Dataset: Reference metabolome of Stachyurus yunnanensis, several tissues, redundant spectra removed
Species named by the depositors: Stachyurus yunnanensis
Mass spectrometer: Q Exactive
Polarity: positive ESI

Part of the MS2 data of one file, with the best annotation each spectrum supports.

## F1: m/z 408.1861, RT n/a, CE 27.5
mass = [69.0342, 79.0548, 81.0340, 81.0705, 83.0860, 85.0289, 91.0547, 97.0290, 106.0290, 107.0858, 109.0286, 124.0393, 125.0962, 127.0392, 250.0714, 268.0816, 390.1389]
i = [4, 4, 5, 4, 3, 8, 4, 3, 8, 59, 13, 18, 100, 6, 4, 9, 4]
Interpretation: Ion C17H30NO10+, likely [M+NH4]+ of C17H26O10; structure open. (p = 0.96).
Peak assignments: 69.0342 = C4H5O+; 81.0340 = C5H5O+; 81.0705 = C6H9+; 85.0289 = C4H5O2+; 107.0858 = C8H11+; 109.0286 = C6H5O2+; 125.0962 = C8H13O+; 127.0392 = C6H7O3+

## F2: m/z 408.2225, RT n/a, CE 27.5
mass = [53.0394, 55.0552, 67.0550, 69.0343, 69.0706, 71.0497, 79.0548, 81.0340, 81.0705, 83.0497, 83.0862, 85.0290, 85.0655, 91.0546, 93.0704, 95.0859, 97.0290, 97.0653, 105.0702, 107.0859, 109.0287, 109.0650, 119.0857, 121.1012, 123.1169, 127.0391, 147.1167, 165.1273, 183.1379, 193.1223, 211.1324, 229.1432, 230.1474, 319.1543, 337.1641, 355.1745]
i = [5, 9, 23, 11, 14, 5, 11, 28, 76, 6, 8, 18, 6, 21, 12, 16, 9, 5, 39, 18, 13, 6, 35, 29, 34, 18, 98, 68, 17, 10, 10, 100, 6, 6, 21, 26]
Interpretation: Ion C18H34NO9+, likely [M+NH4]+ of C18H30O9; structure open. (p = 0.98).
Peak assignments: 53.0394 = C4H5+; 55.0552 = C4H7+; 67.0550 = C5H7+; 69.0343 = C4H5O+; 69.0706 = C5H9+; 71.0497 = C4H7O+; 79.0548 = C6H7+; 81.0340 = C5H5O+; 81.0705 = C6H9+; 83.0497 = C5H7O+; 83.0862 = C6H11+; 85.0290 = C4H5O2+; 85.0655 = C5H9O+; 91.0546 = C7H7+; 93.0704 = C7H9+; 95.0859 = C7H11+; 97.0290 = C5H5O2+; 97.0653 = C6H9O+; 105.0702 = C8H9+; 107.0859 = C8H11+; 109.0287 = C6H5O2+; 109.0650 = C7H9O+; 119.0857 = C9H11+; 121.1012 = C9H13+; 123.1169 = C9H15+; 127.0391 = C6H7O3+; 147.1167 = C11H15+; 165.1273 = C11H17O+; 183.1379 = C11H19O2+; 193.1223 = C12H17O2+; 211.1324 = C12H19O3+; 229.1432 = C12H21O4+; 319.1543 = C18H23O5+ (loss of H11NO4); 337.1641 = C18H25O6+ (loss of H9NO3); 355.1745 = C18H27O7+ (loss of 2 H2O + NH3)

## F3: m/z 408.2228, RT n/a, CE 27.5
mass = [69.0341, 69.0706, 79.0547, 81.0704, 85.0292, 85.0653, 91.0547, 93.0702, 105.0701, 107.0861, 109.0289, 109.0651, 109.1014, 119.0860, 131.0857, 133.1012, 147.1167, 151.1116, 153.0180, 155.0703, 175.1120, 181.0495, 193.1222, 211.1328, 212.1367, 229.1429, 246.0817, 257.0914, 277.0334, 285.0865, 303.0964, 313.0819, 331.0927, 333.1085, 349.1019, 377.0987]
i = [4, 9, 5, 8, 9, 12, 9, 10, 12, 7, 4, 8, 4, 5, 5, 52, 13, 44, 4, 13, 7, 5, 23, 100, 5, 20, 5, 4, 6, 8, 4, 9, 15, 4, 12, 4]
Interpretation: Ion C18H34NO9+, likely [M+NH4]+ of C18H30O9; structure open. Class: Fatty Acyls. (p = 0.96).
Ranked candidates for C18H30O9 [M+NH4]+: 11-hydroxy-9,10-dihydrojasmonic acid 11-glucoside, CC(CCCC1C(=O)CCC1CC(=O)O)OC1OC(CO)C(O)C(O)C1O, p=15%; none of these, p=85%
Peak assignments: 69.0341 = C4H5O+; 69.0706 = C5H9+; 79.0547 = C6H7+; 81.0704 = C6H9+; 85.0292 = C4H5O2+; 85.0653 = C5H9O+; 91.0547 = C7H7+; 93.0702 = C7H9+; 105.0701 = C8H9+; 107.0861 = C8H11+; 109.0651 = C7H9O+; 119.0860 = C9H11+; 131.0857 = C10H11+; 133.1012 = C10H13+; 147.1167 = C11H15+; 151.1116 = C10H15O+; 155.0703 = C8H11O3+; 175.1120 = C12H15O+; 181.0495 = C9H9O4+; 193.1222 = C12H17O2+; 211.1328 = C12H19O3+; 229.1429 = C12H21O4+; 246.0817 = C6H16NO9+

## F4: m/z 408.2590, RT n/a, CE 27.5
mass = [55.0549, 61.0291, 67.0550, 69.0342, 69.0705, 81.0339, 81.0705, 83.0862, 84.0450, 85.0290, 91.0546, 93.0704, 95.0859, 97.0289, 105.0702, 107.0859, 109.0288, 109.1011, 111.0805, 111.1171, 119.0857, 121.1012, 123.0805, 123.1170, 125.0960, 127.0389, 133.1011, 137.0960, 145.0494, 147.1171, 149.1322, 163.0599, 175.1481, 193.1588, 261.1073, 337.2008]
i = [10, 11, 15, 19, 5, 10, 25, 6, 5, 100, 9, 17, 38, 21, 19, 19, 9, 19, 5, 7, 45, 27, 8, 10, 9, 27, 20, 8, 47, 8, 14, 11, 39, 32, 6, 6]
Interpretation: Ion C19H38NO8+, likely [M+NH4]+ of C19H34O8; structure open. (p = 0.91).
Peak assignments: 55.0549 = C4H7+; 61.0291 = C2H5O2+; 67.0550 = C5H7+; 69.0342 = C4H5O+; 69.0705 = C5H9+; 81.0339 = C5H5O+; 81.0705 = C6H9+; 83.0862 = C6H11+; 85.0290 = C4H5O2+; 91.0546 = C7H7+; 93.0704 = C7H9+; 95.0859 = C7H11+; 97.0289 = C5H5O2+; 105.0702 = C8H9+; 107.0859 = C8H11+; 109.0288 = C6H5O2+; 109.1011 = C8H13+; 111.0805 = C7H11O+; 111.1171 = C8H15+; 119.0857 = C9H11+; 121.1012 = C9H13+; 123.0805 = C8H11O+; 123.1170 = C9H15+; 125.0960 = C8H13O+; 127.0389 = C6H7O3+; 133.1011 = C10H13+; 137.0960 = C9H13O+; 145.0494 = C6H9O4+; 147.1171 = C11H15+; 149.1322 = C11H17+; 163.0599 = C6H11O5+; 175.1481 = C13H19+; 193.1588 = C13H21O+; 337.2008 = C19H29O5+ (loss of H9NO3)

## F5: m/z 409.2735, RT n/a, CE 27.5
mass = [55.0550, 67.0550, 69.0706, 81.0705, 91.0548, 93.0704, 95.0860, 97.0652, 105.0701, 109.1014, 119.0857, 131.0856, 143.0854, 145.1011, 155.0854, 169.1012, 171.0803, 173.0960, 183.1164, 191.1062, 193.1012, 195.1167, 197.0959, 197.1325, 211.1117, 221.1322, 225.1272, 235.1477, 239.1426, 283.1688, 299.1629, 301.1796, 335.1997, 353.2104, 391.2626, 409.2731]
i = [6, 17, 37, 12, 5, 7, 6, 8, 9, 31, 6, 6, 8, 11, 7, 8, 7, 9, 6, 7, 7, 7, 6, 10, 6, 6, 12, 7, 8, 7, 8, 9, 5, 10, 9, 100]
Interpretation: Ion formula C27H37O3+; adduct and structure open. Class: Steroids and steroid derivatives. (p = 1.00).
Peak assignments: 55.0550 = C4H7+; 67.0550 = C5H7+; 69.0706 = C5H9+; 81.0705 = C6H9+; 91.0548 = C7H7+; 93.0704 = C7H9+; 95.0860 = C7H11+; 97.0652 = C6H9O+; 105.0701 = C8H9+; 109.1014 = C8H13+; 119.0857 = C9H11+; 131.0856 = C10H11+; 143.0854 = C11H11+; 145.1011 = C11H13+; 155.0854 = C12H11+; 169.1012 = C13H13+; 171.0803 = C12H11O+; 173.0960 = C12H13O+; 183.1164 = C14H15+; 191.1062 = C12H15O2+; 193.1012 = C15H13+; 195.1167 = C15H15+; 197.0959 = C14H13O+; 197.1325 = C15H17+; 211.1117 = C15H15O+; 221.1322 = C17H17+; 225.1272 = C16H17O+; 235.1477 = C18H19+; 239.1426 = C17H19O+; 283.1688 = C19H23O2+; 301.1796 = C19H25O3+; 335.1997 = C23H27O2+ (loss of C4H10O); 353.2104 = C23H29O3+ (loss of C4H8); 391.2626 = C27H35O2+ (loss of H2O); 409.2731 = precursor

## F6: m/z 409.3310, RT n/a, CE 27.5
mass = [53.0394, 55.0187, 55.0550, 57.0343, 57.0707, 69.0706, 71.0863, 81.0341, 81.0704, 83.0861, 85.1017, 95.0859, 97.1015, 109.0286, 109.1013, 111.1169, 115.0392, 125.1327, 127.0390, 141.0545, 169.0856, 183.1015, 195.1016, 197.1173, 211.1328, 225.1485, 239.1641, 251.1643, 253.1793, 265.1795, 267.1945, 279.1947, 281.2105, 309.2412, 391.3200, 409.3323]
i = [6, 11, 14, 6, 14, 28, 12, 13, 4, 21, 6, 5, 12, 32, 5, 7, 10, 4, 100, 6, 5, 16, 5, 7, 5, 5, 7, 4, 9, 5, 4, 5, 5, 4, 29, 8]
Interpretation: Ion formula C25H45O4+; adduct and structure open. (p = 0.97).
Peak assignments: 53.0394 = C4H5+; 55.0187 = C3H3O+; 55.0550 = C4H7+; 57.0343 = C3H5O+; 57.0707 = C4H9+; 69.0706 = C5H9+; 71.0863 = C5H11+; 81.0341 = C5H5O+; 81.0704 = C6H9+; 83.0861 = C6H11+; 85.1017 = C6H13+; 95.0859 = C7H11+; 97.1015 = C7H13+; 109.0286 = C6H5O2+; 109.1013 = C8H13+; 111.1169 = C8H15+; 115.0392 = C5H7O3+; 127.0390 = C6H7O3+; 141.0545 = C7H9O3+; 169.0856 = C9H13O3+; 183.1015 = C10H15O3+; 195.1016 = C11H15O3+; 197.1173 = C11H17O3+; 211.1328 = C12H19O3+; 225.1485 = C13H21O3+; 239.1641 = C14H23O3+; 251.1643 = C15H23O3+; 253.1793 = C15H25O3+; 265.1795 = C16H25O3+; 279.1947 = C17H27O3+; 281.2105 = C17H29O3+; 391.3200 = C25H43O3+ (loss of H2O); 409.3323 = precursor

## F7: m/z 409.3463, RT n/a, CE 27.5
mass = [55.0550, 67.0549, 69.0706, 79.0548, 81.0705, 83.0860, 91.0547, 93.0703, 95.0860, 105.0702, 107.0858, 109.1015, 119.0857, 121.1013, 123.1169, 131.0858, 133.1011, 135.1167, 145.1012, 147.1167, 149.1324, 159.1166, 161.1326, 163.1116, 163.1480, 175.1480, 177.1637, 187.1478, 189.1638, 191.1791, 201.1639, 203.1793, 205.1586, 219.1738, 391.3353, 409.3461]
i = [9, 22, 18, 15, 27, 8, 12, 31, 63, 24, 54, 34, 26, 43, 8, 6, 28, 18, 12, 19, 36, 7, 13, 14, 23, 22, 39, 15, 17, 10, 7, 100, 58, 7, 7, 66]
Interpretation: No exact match. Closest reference: Katonic acid, CC1(C(=O)O)CCC2(C)CCC3(C)C(=CCC4C5(C)CCC(O)C(C)(C)C5CCC43C)C2C1 ([M+H-H2O]+ 439.3571), shifted by -30.0106 (-CH2O). That gives C29H45O+. Treat the relationship as a lead only.
Peak assignments: 55.0550 = C4H7+; 67.0549 = C5H7+; 69.0706 = C5H9+; 79.0548 = C6H7+; 81.0705 = C6H9+; 83.0860 = C6H11+; 91.0547 = C7H7+; 93.0703 = C7H9+; 95.0860 = C7H11+; 105.0702 = C8H9+; 107.0858 = C8H11+; 109.1015 = C8H13+; 119.0857 = C9H11+; 121.1013 = C9H13+; 123.1169 = C9H15+; 131.0858 = C10H11+; 133.1011 = C10H13+; 135.1167 = C10H15+; 145.1012 = C11H13+; 147.1167 = C11H15+; 149.1324 = C11H17+; 159.1166 = C12H15+; 161.1326 = C12H17+; 163.1480 = C12H19+; 175.1480 = C13H19+; 177.1637 = C13H21+; 187.1478 = C14H19+; 189.1638 = C14H21+; 191.1791 = C14H23+; 201.1639 = C15H21+; 203.1793 = C15H23+; 205.1586 = C14H21O+; 219.1738 = C15H23O+; 409.3461 = precursor

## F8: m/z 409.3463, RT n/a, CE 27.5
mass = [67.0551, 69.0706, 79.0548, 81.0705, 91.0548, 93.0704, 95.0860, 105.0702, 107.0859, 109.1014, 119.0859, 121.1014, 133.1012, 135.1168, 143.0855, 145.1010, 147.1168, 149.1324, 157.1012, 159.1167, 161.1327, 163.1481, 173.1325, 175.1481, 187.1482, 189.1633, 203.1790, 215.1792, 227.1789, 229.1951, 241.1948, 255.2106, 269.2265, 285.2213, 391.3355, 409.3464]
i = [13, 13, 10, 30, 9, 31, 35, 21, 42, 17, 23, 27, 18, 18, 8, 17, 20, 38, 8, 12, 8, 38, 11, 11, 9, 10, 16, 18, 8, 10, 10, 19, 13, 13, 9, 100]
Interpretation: Ion formula C29H45O+; adduct and structure open. (p = 1.00).
Peak assignments: 67.0551 = C5H7+; 69.0706 = C5H9+; 79.0548 = C6H7+; 81.0705 = C6H9+; 91.0548 = C7H7+; 93.0704 = C7H9+; 95.0860 = C7H11+; 105.0702 = C8H9+; 107.0859 = C8H11+; 109.1014 = C8H13+; 119.0859 = C9H11+; 121.1014 = C9H13+; 133.1012 = C10H13+; 135.1168 = C10H15+; 143.0855 = C11H11+; 145.1010 = C11H13+; 147.1168 = C11H15+; 149.1324 = C11H17+; 157.1012 = C12H13+; 159.1167 = C12H15+; 161.1327 = C12H17+; 163.1481 = C12H19+; 173.1325 = C13H17+; 175.1481 = C13H19+; 187.1482 = C14H19+; 189.1633 = C14H21+; 203.1790 = C15H23+; 215.1792 = C16H23+; 227.1789 = C17H23+; 229.1951 = C17H25+; 241.1948 = C18H25+; 255.2106 = C19H27+; 269.2265 = C20H29+; 285.2213 = C20H29O+; 391.3355 = C29H43+ (loss of H2O); 409.3464 = precursor

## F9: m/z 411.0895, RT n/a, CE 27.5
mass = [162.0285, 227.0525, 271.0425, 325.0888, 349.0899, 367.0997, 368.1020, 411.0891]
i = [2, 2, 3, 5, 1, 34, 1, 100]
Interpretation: Ion C16H20NaO11+, likely [M+Na]+ of C16H20O11; structure open. Class: Organooxygen compounds. (p = 0.96).
Ranked candidates for C16H20O11 [M+Na]+: COc1cc(OC2OC(COC(=O)CC(=O)O)C(O)C(O)C2O)ccc1O (in silico), p=6%; COc1cc(O)ccc1OC1OC(COC(=O)CC(=O)O)C(O)C(O)C1O (in silico), p=4%; none of these, p=90%
Peak assignments: 227.0525 = C8H12NaO6+; 271.0425 = C9H12NaO8+; 325.0888 = C13H18NaO8+ (loss of C3H2O3); 367.0997 = C15H20NaO9+ (loss of CO2); 411.0891 = precursor

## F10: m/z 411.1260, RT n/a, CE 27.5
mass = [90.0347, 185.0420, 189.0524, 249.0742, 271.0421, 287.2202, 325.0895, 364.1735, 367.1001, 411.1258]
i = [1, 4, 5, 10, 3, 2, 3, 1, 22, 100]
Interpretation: Ion C17H24NaO10+, likely [M+Na]+ of C17H24O10; structure open. (p = 0.99).
Ranked candidates for C17H24O10 [M+Na]+: Epivogeloside, C=CC1C(OC2OC(CO)C(O)C(O)C2O)OC=C2C(=O)OC(OC)CC21, p=6%; Verbenalin, COC(=O)C1=COC(OC2OC(CO)C(O)C(O)C2O)C2C(C)CC(=O)C12, p=5%; Geniposide, COC(=O)C1=COC(OC2OC(CO)C(O)C(O)C2O)C2C(CO)=CCC12, p=4%; COC(=O)C1=COC(OC2OC(CO)C(O)C(O)C2O)C2C(OC)=CCC12, p=3%; none of these, p=82%
Peak assignments: 185.0420 = C6H10NaO5+; 189.0524 = C9H10NaO3+; 249.0742 = C11H14NaO5+; 271.0421 = C9H12NaO8+; 325.0895 = C13H18NaO8+ (loss of C4H6O2); 367.1001 = C15H20NaO9+ (loss of C2H4O); 411.1258 = precursor

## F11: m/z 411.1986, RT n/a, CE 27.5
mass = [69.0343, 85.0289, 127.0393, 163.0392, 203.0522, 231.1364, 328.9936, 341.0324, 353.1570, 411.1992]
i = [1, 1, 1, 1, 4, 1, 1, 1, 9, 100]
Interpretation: Ion C19H32NaO8+, likely [M+Na]+ of C19H32O8; structure open. (p = 0.97).
Ranked candidates for C19H32O8 [M+Na]+: CC(=O)CC(O)C1=C(C)CC(OC2OC(CO)C(O)C(O)C2O)CC1(C)C (in silico), p=6%; CC(=O)CCC1=C(C)C(OC2OC(CO)C(O)C(O)C2O)C(O)CC1(C)C, p=3%; Rehmaionoside C, CC(=O)C=CC1(O)C(C)(C)CCCC1(C)OC1OC(CO)C(O)C(O)C1O, p=3%; none of these, p=88%
Peak assignments: 69.0343 = C4H5O+; 85.0289 = C4H5O2+; 127.0393 = C6H7O3+; 163.0392 = C9H7O3+; 203.0522 = C6H12NaO6+; 231.1364 = C13H20NaO2+; 353.1570 = C16H26NaO7+ (loss of C3H6O); 411.1992 = precursor

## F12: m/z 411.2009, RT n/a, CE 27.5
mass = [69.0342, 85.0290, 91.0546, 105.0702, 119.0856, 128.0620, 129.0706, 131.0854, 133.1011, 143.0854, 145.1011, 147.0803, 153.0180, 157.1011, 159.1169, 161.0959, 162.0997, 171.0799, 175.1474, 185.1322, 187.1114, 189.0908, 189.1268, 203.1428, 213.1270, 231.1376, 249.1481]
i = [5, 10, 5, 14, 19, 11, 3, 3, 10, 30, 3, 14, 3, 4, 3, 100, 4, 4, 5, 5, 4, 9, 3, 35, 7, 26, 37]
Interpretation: Tentative composition C21H31O8+. (p = 0.65).
Peak assignments: 69.0342 = C4H5O+; 85.0290 = C4H5O2+; 91.0546 = C7H7+; 105.0702 = C8H9+; 119.0856 = C9H11+; 128.0620 = C10H8+•; 133.1011 = C10H13+; 143.0854 = C11H11+; 147.0803 = C10H11O+; 161.0959 = C11H13O+; 175.1474 = C13H19+; 185.1322 = C14H17+; 187.1114 = C13H15O+; 189.0908 = C12H13O2+; 203.1428 = C14H19O+; 213.1270 = C15H17O+; 231.1376 = C15H19O2+; 249.1481 = C15H21O3+

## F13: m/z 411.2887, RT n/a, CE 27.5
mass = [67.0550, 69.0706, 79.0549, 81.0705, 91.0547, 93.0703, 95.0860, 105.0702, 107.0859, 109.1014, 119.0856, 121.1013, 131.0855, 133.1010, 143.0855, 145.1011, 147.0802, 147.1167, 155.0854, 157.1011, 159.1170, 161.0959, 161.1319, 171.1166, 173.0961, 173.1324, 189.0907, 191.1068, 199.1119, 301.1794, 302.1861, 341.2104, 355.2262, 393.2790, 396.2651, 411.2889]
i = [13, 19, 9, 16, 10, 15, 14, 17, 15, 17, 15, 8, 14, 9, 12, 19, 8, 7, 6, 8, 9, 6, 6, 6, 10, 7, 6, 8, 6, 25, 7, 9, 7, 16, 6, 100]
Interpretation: Ion formula C27H39O3+; adduct and structure open. Class: Steroids and steroid derivatives. (p = 1.00).
Peak assignments: 67.0550 = C5H7+; 69.0706 = C5H9+; 79.0549 = C6H7+; 81.0705 = C6H9+; 91.0547 = C7H7+; 93.0703 = C7H9+; 95.0860 = C7H11+; 105.0702 = C8H9+; 107.0859 = C8H11+; 109.1014 = C8H13+; 119.0856 = C9H11+; 121.1013 = C9H13+; 131.0855 = C10H11+; 133.1010 = C10H13+; 143.0855 = C11H11+; 145.1011 = C11H13+; 147.0802 = C10H11O+; 147.1167 = C11H15+; 155.0854 = C12H11+; 157.1011 = C12H13+; 159.1170 = C12H15+; 161.0959 = C11H13O+; 161.1319 = C12H17+; 171.1166 = C13H15+; 173.0961 = C12H13O+; 173.1324 = C13H17+; 189.0907 = C12H13O2+; 191.1068 = C12H15O2+; 199.1119 = C14H15O+; 301.1794 = C19H25O3+; 341.2104 = C22H29O3+ (loss of C5H10); 355.2262 = C23H31O3+ (loss of C4H8); 393.2790 = C27H37O2+ (loss of H2O); 396.2651 = C26H36O3+•; 411.2889 = precursor

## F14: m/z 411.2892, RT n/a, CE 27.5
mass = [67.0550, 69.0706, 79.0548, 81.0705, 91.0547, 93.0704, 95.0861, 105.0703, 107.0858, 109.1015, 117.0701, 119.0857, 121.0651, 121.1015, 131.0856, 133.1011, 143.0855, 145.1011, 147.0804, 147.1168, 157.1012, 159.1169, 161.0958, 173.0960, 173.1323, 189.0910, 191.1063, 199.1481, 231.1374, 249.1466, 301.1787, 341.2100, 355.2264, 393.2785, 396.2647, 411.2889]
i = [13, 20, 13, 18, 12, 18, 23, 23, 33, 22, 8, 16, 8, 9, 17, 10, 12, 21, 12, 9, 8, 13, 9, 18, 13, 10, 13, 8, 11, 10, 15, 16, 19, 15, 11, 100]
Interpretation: Ion formula C27H39O3+; adduct and structure open. (p = 0.99).
Peak assignments: 67.0550 = C5H7+; 69.0706 = C5H9+; 79.0548 = C6H7+; 81.0705 = C6H9+; 91.0547 = C7H7+; 93.0704 = C7H9+; 95.0861 = C7H11+; 105.0703 = C8H9+; 107.0858 = C8H11+; 109.1015 = C8H13+; 117.0701 = C9H9+; 119.0857 = C9H11+; 121.0651 = C8H9O+; 121.1015 = C9H13+; 131.0856 = C10H11+; 133.1011 = C10H13+; 143.0855 = C11H11+; 145.1011 = C11H13+; 147.0804 = C10H11O+; 147.1168 = C11H15+; 157.1012 = C12H13+; 159.1169 = C12H15+; 161.0958 = C11H13O+; 173.0960 = C12H13O+; 173.1323 = C13H17+; 189.0910 = C12H13O2+; 191.1063 = C12H15O2+; 199.1481 = C15H19+; 231.1374 = C15H19O2+; 355.2264 = C23H31O3+ (loss of C4H8); 393.2785 = C27H37O2+ (loss of H2O); 411.2889 = precursor

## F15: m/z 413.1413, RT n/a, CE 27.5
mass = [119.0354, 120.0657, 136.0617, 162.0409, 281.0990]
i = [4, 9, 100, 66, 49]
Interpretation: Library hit: N6-Threonylcarbamoyladenosine; C15H20N6O8; [M+H]+; CC(O)C(NC(=O)Nc1ncnc2c1ncn2C1OC(CO)C(O)C1O)C(=O)O. Compound class: Nucleosides, nucleotides, and analogues / Purine nucleosides.
Peak assignments: 119.0354 = C5H3N4+; 120.0657 = C4H10NO3+ (*NC(C(=O)O)C(C)O); 136.0617 = C5H6N5+ protonated adenine; 162.0409 = C6H4N5O+; 281.0990 = C10H13N6O4+ (*n1cnc2c(NC(=O)NC(C(=O)O)C(C)O)ncnc21)

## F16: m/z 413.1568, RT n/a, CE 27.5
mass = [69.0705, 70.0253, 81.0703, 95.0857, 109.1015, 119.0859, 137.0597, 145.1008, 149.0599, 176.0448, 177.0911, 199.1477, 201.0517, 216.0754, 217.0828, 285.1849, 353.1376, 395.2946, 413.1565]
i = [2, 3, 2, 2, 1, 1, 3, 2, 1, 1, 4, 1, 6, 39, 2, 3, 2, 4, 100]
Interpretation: Ion C21H26NaO7+, likely [M+Na]+ of C21H26O7; structure open. (p = 0.98).
Ranked candidates for C21H26O7 [M+Na]+: C=CCc1cc(OC)c(OC(CO)C(O)c2ccc(O)c(OC)c2)c(OC)c1 (in silico), p=17%; COCC=Cc1ccc(OC(CO)C(O)c2ccc(O)c(OC)c2)c(OC)c1, p=6%; CC=Cc1cc(O)c(OC(C)C(O)c2cc(OC)c(O)c(OC)c2)c(OC)c1, p=3%; none of these, p=74%
Peak assignments: 69.0705 = C5H9+; 81.0703 = C6H9+; 95.0857 = C7H11+; 137.0597 = C8H9O2+; 145.1008 = C11H13+; 177.0911 = C11H13O2+; 201.0517 = C10H10NaO3+; 216.0754 = C11H13NaO3+•; 285.1849 = C19H25O2+; 353.1376 = C19H22NaO5+ (loss of C2H4O2); 413.1565 = precursor

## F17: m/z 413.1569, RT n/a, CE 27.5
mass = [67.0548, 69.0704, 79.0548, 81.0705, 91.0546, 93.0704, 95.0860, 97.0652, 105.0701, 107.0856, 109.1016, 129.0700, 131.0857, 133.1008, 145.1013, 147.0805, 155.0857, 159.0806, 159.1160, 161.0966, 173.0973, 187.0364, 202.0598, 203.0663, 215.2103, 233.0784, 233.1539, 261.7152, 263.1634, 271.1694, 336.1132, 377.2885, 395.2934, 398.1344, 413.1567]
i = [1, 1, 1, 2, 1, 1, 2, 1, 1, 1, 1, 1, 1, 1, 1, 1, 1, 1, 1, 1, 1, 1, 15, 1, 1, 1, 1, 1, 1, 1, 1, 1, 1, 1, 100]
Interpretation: Ion C21H26NaO7+, likely [M+Na]+ of C21H26O7; structure open. (p = 0.93).
Peak assignments: 67.0548 = C5H7+; 69.0704 = C5H9+; 79.0548 = C6H7+; 81.0705 = C6H9+; 91.0546 = C7H7+; 93.0704 = C7H9+; 95.0860 = C7H11+; 105.0701 = C8H9+; 109.1016 = C8H13+; 129.0700 = C10H9+; 131.0857 = C10H11+; 133.1008 = C10H13+; 145.1013 = C11H13+; 147.0805 = C10H11O+; 159.0806 = C11H11O+; 161.0966 = C11H13O+; 187.0364 = C9H8NaO3+; 202.0598 = C10H11NaO3+•; 233.0784 = C11H14NaO4+; 233.1539 = C15H21O2+; 271.1694 = C18H23O2+; 413.1567 = precursor

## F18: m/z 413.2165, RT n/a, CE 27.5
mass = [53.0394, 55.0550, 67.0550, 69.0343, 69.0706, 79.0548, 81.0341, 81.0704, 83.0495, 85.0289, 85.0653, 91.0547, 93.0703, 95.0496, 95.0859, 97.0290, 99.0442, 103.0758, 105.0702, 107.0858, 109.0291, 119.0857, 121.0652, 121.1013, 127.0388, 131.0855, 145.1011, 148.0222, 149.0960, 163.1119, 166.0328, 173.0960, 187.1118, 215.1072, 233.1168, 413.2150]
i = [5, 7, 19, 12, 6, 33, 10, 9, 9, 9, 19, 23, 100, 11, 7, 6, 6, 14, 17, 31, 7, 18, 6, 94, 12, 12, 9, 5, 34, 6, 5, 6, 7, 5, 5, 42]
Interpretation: Level 3: related to the [M+H]+ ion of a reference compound, COC1OC(O)C2(CCC3(O2)C(C)CC2OC(=O)C4(C)CCCC3(C)C24)C1O, with +O (+15.9949 Da). Formula C21H32O8, [M+H]+. The formula is firmer than the structure.
Peak assignments: 53.0394 = C4H5+; 55.0550 = C4H7+; 67.0550 = C5H7+; 69.0343 = C4H5O+; 69.0706 = C5H9+; 79.0548 = C6H7+; 81.0341 = C5H5O+; 81.0704 = C6H9+; 83.0495 = C5H7O+; 85.0289 = C4H5O2+; 85.0653 = C5H9O+; 91.0547 = C7H7+; 93.0703 = C7H9+; 95.0496 = C6H7O+; 95.0859 = C7H11+; 97.0290 = C5H5O2+; 99.0442 = C5H7O2+; 105.0702 = C8H9+; 107.0858 = C8H11+; 119.0857 = C9H11+; 121.0652 = C8H9O+; 121.1013 = C9H13+; 131.0855 = C10H11+; 145.1011 = C11H13+; 149.0960 = C10H13O+; 163.1119 = C11H15O+; 173.0960 = C12H13O+; 187.1118 = C13H15O+; 413.2150 = precursor
